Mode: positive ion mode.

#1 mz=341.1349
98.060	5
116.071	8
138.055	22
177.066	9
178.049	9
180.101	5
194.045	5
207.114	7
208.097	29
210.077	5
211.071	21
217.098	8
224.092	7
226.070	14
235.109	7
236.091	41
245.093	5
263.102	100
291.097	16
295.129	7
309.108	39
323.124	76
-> Ion C15H21N2O7+, likely [M+H]+ of C15H20N2O7; structure open. Confidence 0.94. Observed at 1.4 min.
Fragment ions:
  98.060: C5H8NO+
  116.071: C5H10NO2+
  138.055: C7H8NO2+
  177.066: C9H9N2O2+
  178.049: C9H8NO3+
  194.045: C9H8NO4+
  207.114: C11H15N2O2+
  208.097: C11H14NO3+
  210.077: C10H12NO4+
  211.071: C9H11N2O4+
  217.098: C12H13N2O2+
  224.092: C11H14NO4+
  226.070: C10H12NO5+
  235.109: C12H15N2O3+
  236.091: C12H14NO4+
  245.093: C13H13N2O3+ (loss of C2H8O4)
  263.102: C13H15N2O4+ (loss of C2H6O3)
  291.097: C14H15N2O5+ (loss of CH6O2)
  295.129: C14H19N2O5+ (loss of CH2O2)
  309.108: C14H17N2O6+ (loss of CH4O)
  323.124: C15H19N2O6+ (loss of H2O)

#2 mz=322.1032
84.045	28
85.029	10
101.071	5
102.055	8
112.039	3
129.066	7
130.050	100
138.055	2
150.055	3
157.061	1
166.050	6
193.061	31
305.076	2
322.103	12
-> Composition C14H16N3O6+; not identified further. Likely class: Carboxylic acids and derivatives. Confidence 1.00. Observed at 1.4 min.
Fragment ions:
  84.045: C4H6NO+
  85.029: C4H5O2+
  101.071: C4H9N2O+
  102.055: C4H8NO2+
  129.066: C5H9N2O2+
  130.050: C5H8NO3+
  166.050: C8H8NO3+
  193.061: C9H9N2O3+
  322.103: C14H16N3O6+ precursor

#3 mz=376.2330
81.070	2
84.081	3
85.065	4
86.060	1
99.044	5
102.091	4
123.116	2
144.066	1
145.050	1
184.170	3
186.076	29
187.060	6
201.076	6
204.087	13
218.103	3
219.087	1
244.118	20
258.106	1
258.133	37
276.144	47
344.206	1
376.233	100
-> Formula C18H33NO7 ([M+H]+), rings plus double bonds: 3. No structure assigned. Observed at 1.4 min.
Fragment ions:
  84.081: C5H10N+
  85.065: C5H9O+
  99.044: C5H7O2+
  102.091: C5H12NO+
  123.116: C9H15+
  184.170: C11H22NO+
  186.076: C8H12NO4+
  187.060: C8H11O5+
  201.076: C9H13O5+
  204.087: C8H14NO5+
  218.103: C9H16NO5+
  244.118: C11H18NO5+
  258.133: C12H20NO5+
  276.144: C12H22NO6+
  376.233: C18H34NO7+ precursor

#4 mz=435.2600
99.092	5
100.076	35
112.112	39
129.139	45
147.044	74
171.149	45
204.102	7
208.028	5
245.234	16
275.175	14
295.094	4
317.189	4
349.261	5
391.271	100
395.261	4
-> Ion C22H35N4O5+, likely [M+H]+ of C22H34N4O5; structure open. Likely class: Cinnamic acids and derivatives. Confidence 0.91. Observed at 1.5 min.
Fragment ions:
  99.092: C5H11N2+
  100.076: C5H10NO+
  112.112: C7H14N+
  129.139: C7H17N2+
  147.044: C9H7O2+
  171.149: C9H19N2O+
  204.102: C12H14NO2+
  245.234: C12H29N4O+
  275.175: C16H23N2O2+
  349.261: C19H33N4O2+ (loss of C3H2O3)
  391.271: C21H35N4O3+ (loss of CO2)
Chance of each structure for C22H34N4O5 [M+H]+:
  NCCCN(CCCCNCCCNC(=O)CC(=O)O)C(=O)C=Cc1ccc(O)cc1 (in silico), p=9%
  O=C(O)CC(=O)NCCCNCCCCNCCCNC(=O)C=Cc1ccc(O)cc1 (in silico), p=5%
  none of these, p=86%

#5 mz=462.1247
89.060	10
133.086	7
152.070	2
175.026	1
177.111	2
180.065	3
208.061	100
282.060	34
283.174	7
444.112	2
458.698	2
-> Tentative composition C18H24NO13+. Confidence 0.57. Observed at 1.6 min.
Fragment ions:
  89.060: C4H9O2+
  133.086: C6H13O3+
  208.061: C10H10NO4+
  282.060: C12H12NO7+

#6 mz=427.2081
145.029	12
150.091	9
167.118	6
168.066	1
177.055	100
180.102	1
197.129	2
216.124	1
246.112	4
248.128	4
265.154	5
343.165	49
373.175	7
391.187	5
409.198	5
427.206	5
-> Ion C20H31N2O8+, likely [M+H]+ of C20H30N2O8; structure open. Confidence 0.98. Observed at 1.7 min.
Fragment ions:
  145.029: C9H5O2+
  150.091: C9H12NO+
  167.118: C9H15N2O+
  177.055: C10H9O3+
  246.112: C14H16NO3+
  248.128: C14H18NO3+
  265.154: C14H21N2O3+
  343.165: C19H23N2O4+ (loss of CH8O4)
  373.175: C20H25N2O5+ (loss of 3 H2O)
  391.187: C20H27N2O6+ (loss of 2 H2O)
  409.198: C20H29N2O7+ (loss of H2O)
  427.206: C20H31N2O8+ precursor
Chance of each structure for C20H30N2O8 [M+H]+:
  COc1cc(C=CC(=O)NCCCCNCC(=O)C(O)C(O)C(O)CO)ccc1O (in silico), p=22%
  none of these, p=78%

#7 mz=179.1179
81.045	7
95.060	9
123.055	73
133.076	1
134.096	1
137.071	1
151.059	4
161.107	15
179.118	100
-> Composition C10H15N2O+; not identified further. Confidence 0.99. Observed at 1.7 min.
Fragment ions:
  81.045: C4H5N2+ (loss of C6H10O)
  95.060: C5H7N2+ (loss of C5H8O)
  123.055: C6H7N2O+ (loss of C4H8)
  161.107: C10H13N2+ (loss of H2O)
  179.118: C10H15N2O+ precursor

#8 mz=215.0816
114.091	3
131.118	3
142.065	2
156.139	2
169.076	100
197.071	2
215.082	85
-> Ion C12H11N2O2+, likely [M+H]+ of C12H10N2O2; structure open. Confidence 0.89. Observed at 1.8 min.
Fragment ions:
  169.076: C11H9N2+ (loss of CH2O2)
  215.082: C12H11N2O2+ precursor
Chance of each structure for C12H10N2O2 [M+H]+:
  4,9-dihydro-3H-pyrido[3,4-b]indole-3-carboxylic acid, O=C(O)C1Cc2c([nH]c3ccccc23)C=N1, p=27%
  2,3-dihydro-1H-perimidine-2-carboxylic acid, O=C(O)C1Nc2cccc3cccc(c23)N1, p=4%
  none of these, p=69%

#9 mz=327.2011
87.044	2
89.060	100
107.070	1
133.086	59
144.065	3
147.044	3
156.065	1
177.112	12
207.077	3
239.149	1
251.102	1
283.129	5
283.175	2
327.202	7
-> [M+H]+ of C14H30O8: heptaethylene glycol, OCCOCCOCCOCCOCCOCCOCCO. Likely class: Organooxygen compounds. Confidence 0.97. Observed at 1.9 min.
Fragment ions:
  89.060: C4H9O2+ (*CCOCCO)
  133.086: C6H13O3+ (*CCOCCOCCO)
  177.112: C8H17O4+ (*CCOCCOCCOCCO)
  327.202: C14H31O8+ precursor
Chance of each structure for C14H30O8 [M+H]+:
  heptaethylene glycol, OCCOCCOCCOCCOCCOCCOCCO, p=97%
  none of these, p=3%

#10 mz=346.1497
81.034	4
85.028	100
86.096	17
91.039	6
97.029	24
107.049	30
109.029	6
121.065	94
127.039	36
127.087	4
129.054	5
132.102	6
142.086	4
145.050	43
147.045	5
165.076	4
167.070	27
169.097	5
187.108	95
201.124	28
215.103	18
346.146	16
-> Ion C15H24NO8+, likely [M+NH4]+ of C15H20O8; structure open. Confidence 0.97. Observed at 1.9 min.
Fragment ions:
  81.034: C5H5O+
  85.028: C4H5O2+
  91.039: C3H7O3+
  97.029: C5H5O2+
  107.049: C7H7O+
  109.029: C6H5O2+
  121.065: C8H9O+
  127.039: C6H7O3+
  129.054: C6H9O3+
  145.050: C6H9O4+
  147.045: C9H7O2+
  165.076: C6H13O5+
  167.070: C9H11O3+
  346.146: C15H24NO8+ precursor

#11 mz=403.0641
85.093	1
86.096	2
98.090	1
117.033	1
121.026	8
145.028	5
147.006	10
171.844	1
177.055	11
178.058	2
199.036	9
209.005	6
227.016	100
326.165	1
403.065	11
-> Ion C17H16NaO10+, likely [M+Na]+ of C17H16O10; structure open. Confidence 0.97. Observed at 1.9 min.
Fragment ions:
  121.026: C5H6NaO2+
  145.028: C9H5O2+
  147.006: C6H4NaO3+
  177.055: C10H9O3+
  199.036: C10H8NaO3+
  209.005: C7H6NaO6+
  227.016: C7H8NaO7+
  403.065: C17H16NaO10+ precursor

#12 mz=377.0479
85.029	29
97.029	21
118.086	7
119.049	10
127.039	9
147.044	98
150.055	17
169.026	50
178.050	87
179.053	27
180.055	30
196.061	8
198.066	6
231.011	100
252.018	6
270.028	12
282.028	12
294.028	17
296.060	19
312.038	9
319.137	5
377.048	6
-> Ion C15H14NaO10+, likely [M+Na]+ of C15H14O10; structure open. Confidence 0.99. Observed at 2.0 min.
Fragment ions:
  85.029: C4H5O2+
  97.029: C5H5O2+
  119.049: C8H7O+
  127.039: C6H7O3+
  147.044: C9H7O2+
  169.026: C9H6NaO2+
  180.055: C11H9NaO+•
  231.011: C6H8NaO8+
  377.048: C15H14NaO10+ precursor
Chance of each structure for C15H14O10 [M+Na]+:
  O=C(O)CC(O)(C(=O)O)C(OC(=O)C=Cc1ccc(O)cc1)C(=O)O, p=44%
  none of these, p=56%

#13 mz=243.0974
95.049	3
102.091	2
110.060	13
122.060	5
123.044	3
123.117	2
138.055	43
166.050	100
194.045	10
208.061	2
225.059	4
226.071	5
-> Ion C10H15N2O5+, likely [M+NH4]+ of C10H11NO5; structure open. Confidence 0.98. Observed at 2.0 min.
Fragment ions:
  110.060: C6H8NO+
  122.060: C7H8NO+
  138.055: C7H8NO2+
  166.050: C8H8NO3+ (loss of C2H7NO2)
  194.045: C9H8NO4+ (loss of CH7NO)
  226.071: C10H12NO5+ (loss of NH3)
Chance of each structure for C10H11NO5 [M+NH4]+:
  HDMBOA, COc1ccc2c(c1)OC(O)C(=O)N2OC, p=18%
  COC(=O)C(=O)Nc1cc(OC)ccc1O (in silico), p=3%
  none of these, p=79%

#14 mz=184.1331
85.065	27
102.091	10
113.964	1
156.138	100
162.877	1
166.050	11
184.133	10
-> Composition C10H18NO2+; not identified further. Confidence 1.00. Observed at 2.0 min.
Fragment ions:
  85.065: C5H9O+ (loss of C5H9NO)
  102.091: C5H12NO+ (loss of C5H6O)
  156.138: C9H18NO+ (loss of CO)
  184.133: C10H18NO2+ precursor

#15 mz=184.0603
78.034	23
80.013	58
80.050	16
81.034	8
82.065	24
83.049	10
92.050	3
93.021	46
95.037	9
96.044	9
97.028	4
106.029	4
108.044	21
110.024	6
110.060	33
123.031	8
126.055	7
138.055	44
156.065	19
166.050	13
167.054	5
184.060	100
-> Ion C8H10NO4+, likely [M+H]+ of C8H9NO4; structure open. Likely class: Pyridines and derivatives. Confidence 0.99. Observed at 2.1 min.
Fragment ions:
  78.034: C5H4N+
  80.013: C4H2NO+
  80.050: C5H6N+
  81.034: C5H5O+
  82.065: C5H8N+
  83.049: C5H7O+
  92.050: C6H6N+ (loss of C2H4O4)
  93.021: C5H3NO+•
  95.037: C5H5NO+•
  96.044: C5H6NO+ (loss of C3H4O3)
  97.028: C5H5O2+ (loss of C3H5NO2)
  106.029: C6H4NO+ (loss of C2H6O3)
  108.044: C6H6NO+ (loss of C2H4O3)
  110.024: C5H4NO2+ (loss of C3H6O2)
  110.060: C6H8NO+ (loss of C2H2O3)
  123.031: C6H5NO2+•
  126.055: C6H8NO2+ (loss of C2H2O2)
  138.055: C7H8NO2+ (loss of CH2O2)
  156.065: C7H10NO3+ (loss of CO)
  166.050: C8H8NO3+ (loss of H2O)
  184.060: C8H10NO4+ precursor
Chance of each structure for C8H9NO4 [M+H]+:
  3,6-dimethoxypyridine-2-carboxylic acid, COc1ccc(OC)c(C(=O)O)n1, p=11%
  none of these, p=89%

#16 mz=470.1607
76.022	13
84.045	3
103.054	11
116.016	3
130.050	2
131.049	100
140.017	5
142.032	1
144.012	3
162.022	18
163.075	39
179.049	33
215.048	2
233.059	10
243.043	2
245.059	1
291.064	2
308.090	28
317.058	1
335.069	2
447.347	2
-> Ion C20H28N3O8S+, likely [M+H]+ of C20H27N3O8S; structure open. Likely class: Carboxylic acids and derivatives. Confidence 0.99. Observed at 2.3 min.
Fragment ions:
  76.022: C2H6NS+
  103.054: C8H7+
  131.049: C9H7O+
  140.017: C6H6NOS+
  162.022: C5H8NO3S+
  163.075: C10H11O2+
Chance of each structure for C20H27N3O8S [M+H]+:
  COc1cc(C=CCSCC(NC(=O)CCC(N)C(=O)O)C(=O)NCC(=O)O)ccc1O, p=23%
  COc1cc(C=CCNC(CCC(=O)NC(CS)C(=O)NCC(=O)O)C(=O)O)ccc1O (in silico), p=5%
  none of these, p=72%

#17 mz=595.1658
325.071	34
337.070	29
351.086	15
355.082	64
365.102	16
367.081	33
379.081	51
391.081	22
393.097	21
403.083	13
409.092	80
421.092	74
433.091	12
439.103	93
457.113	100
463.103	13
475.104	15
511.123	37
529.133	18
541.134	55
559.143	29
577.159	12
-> Composition C27H31O15+; not identified further. Confidence 1.00. Observed at 2.3 min.
Fragment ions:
  325.071: C18H13O6+
  337.070: C19H13O6+
  351.086: C20H15O6+
  355.082: C19H15O7+
  365.102: C21H17O6+
  367.081: C20H15O7+
  433.091: C24H17O8+
  457.113: C23H21O10+
  463.103: C25H19O9+
  475.104: C26H19O9+
  511.123: C26H23O11+ (loss of CH8O4)
  529.133: C26H25O12+ (loss of CH6O3)
  541.134: C27H25O12+ (loss of 3 H2O)
  559.143: C27H27O13+ (loss of 2 H2O)
  577.159: C27H29O14+ (loss of H2O)

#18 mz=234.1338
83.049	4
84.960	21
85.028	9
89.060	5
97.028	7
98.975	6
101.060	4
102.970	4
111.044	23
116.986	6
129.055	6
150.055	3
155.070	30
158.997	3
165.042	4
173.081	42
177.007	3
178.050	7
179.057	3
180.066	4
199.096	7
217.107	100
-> Composition C10H20NO5+; not identified further. Confidence 1.00. Observed at 2.4 min.
Fragment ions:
  85.028: C4H5O2+
  89.060: C4H9O2+
  97.028: C5H5O2+
  111.044: C6H7O2+
  129.055: C6H9O3+
  155.070: C8H11O3+ (loss of C2H9NO2)
  173.081: C8H13O4+ (loss of C2H7NO)
  199.096: C10H15O4+ (loss of H2O + NH3)
  217.107: C10H17O5+ (loss of NH3)

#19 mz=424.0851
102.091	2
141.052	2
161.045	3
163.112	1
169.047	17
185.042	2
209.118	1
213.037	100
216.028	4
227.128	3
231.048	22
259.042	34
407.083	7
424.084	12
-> Ion C16H19NNaO11+, likely [M+Na]+ of C16H19NO11; structure open. This ion alone may not settle the call. Confidence 0.90. Observed at 2.5 min.
Fragment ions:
  169.047: C6H10NaO4+
  213.037: C7H10NaO6+
  231.048: C7H12NaO7+
  259.042: C8H12NaO8+
  424.084: C16H19NNaO11+ precursor

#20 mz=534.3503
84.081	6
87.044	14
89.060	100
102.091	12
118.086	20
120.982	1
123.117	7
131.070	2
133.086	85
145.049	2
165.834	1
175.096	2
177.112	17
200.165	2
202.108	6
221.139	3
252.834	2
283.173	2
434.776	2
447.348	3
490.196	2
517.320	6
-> Composition C23H52NO12+; not identified further. Confidence 0.99. Observed at 2.5 min.
Fragment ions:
  87.044: C4H7O2+
  89.060: C4H9O2+
  123.117: C9H15+
  133.086: C6H13O3+
  177.112: C8H17O4+
  202.108: C9H16NO4+
  517.320: C23H49O12+ (loss of NH3)

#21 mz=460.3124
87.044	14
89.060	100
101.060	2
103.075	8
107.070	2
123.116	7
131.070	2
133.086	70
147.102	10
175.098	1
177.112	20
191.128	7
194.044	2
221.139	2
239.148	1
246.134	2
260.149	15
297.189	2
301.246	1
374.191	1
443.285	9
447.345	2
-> Ion C20H46NO10+, likely [M+NH4]+ of C20H42O10; structure open. Likely class: Organooxygen compounds. Confidence 0.98. Observed at 2.5 min.
Fragment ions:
  87.044: C4H7O2+
  89.060: C4H9O2+
  103.075: C5H11O2+
  123.116: C9H15+
  133.086: C6H13O3+
  147.102: C7H15O3+
  177.112: C8H17O4+
  191.128: C9H19O4+
  443.285: C20H43O10+ (loss of NH3)
Chance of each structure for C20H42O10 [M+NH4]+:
  CC(O)COC(C)COCCOCCOCCOCCOCCOCCOCCO (in silico), p=9%
  CC(CO)OCC(C)OCCOCCOCCOCCOCCOCCOCCO (in silico), p=6%
  none of these, p=85%

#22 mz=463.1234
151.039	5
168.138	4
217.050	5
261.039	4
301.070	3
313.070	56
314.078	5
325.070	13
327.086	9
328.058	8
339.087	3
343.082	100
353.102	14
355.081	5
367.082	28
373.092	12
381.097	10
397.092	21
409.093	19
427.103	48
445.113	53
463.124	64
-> Composition C22H23O11+; not identified further. Likely class: Flavonoids. Confidence 1.00. Observed at 2.6 min.
Fragment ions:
  151.039: C8H7O3+
  217.050: C12H9O4+
  313.070: C17H13O6+
  325.070: C18H13O6+
  327.086: C18H15O6+
  343.082: C18H15O7+
  353.102: C20H17O6+
  355.081: C19H15O7+
  367.082: C20H15O7+ (loss of C2H8O4)
  373.092: C19H17O8+ (loss of C3H6O3)
  381.097: C21H17O7+ (loss of CH6O4)
  397.092: C21H17O8+ (loss of CH6O3)
  409.093: C22H17O8+ (loss of 3 H2O)
  427.103: C22H19O9+ (loss of 2 H2O)
  445.113: C22H21O10+ (loss of H2O)
  463.124: C22H23O11+ precursor

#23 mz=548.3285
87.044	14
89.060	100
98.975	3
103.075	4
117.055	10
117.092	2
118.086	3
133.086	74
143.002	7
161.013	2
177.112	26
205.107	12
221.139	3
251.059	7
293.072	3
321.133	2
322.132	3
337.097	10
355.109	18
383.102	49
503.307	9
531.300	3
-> Ion C23H50NO13+, likely [M+NH4]+ of C23H46O13; structure open. Likely class: Carboxylic acids and derivatives. Confidence 0.94. Observed at 2.6 min.
Fragment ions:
  87.044: C4H7O2+
  89.060: C4H9O2+
  117.055: C5H9O3+
  133.086: C6H13O3+
  177.112: C8H17O4+
  205.107: C9H17O5+
  337.097: C9H21O13+
  503.307: C22H47O12+ (loss of CH3NO)
Chance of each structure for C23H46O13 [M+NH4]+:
  O=C(O)CCOCCOCCOCCOCCOCCOCCOCCOCCOCCOCCO, p=20%
  COC(=O)COCCOCCOCCOCCOCCOCCOCCOCCOCCOCCO, p=12%
  O=COCCOCCOCCOCCOCCOCCOCCOCCOCCOCCOCCO (in silico), p=11%
  none of these, p=57%

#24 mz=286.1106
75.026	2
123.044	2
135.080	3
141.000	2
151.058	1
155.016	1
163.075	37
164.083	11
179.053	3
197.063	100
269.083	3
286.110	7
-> Precursor ion composition C13H20NO4S+; no structure assigned. Observed at 2.7 min.
Fragment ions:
  163.075: C10H11O2+
  164.083: C10H12O2+•
  197.063: C10H13O2S+ (loss of C3H7NO2)
  286.110: C13H20NO4S+ precursor

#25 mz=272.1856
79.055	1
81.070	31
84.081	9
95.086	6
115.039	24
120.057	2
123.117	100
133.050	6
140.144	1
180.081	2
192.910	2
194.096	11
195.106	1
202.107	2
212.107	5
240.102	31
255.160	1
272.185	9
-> Composition C14H26NO4+; not identified further. Confidence 1.00. Observed at 2.7 min.
Fragment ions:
  81.070: C6H9+
  84.081: C5H10N+
  95.086: C7H11+
  115.039: C5H7O3+
  123.117: C9H15+
  133.050: C5H9O4+
  272.185: C14H26NO4+ precursor

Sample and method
Source: Zea mays
MS platform: Q-Exactive
Preparation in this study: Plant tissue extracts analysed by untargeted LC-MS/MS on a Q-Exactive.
Sample metadata: time: time point T4; treatment: uninoculated control; material: root
Title: Corn Time Laps II
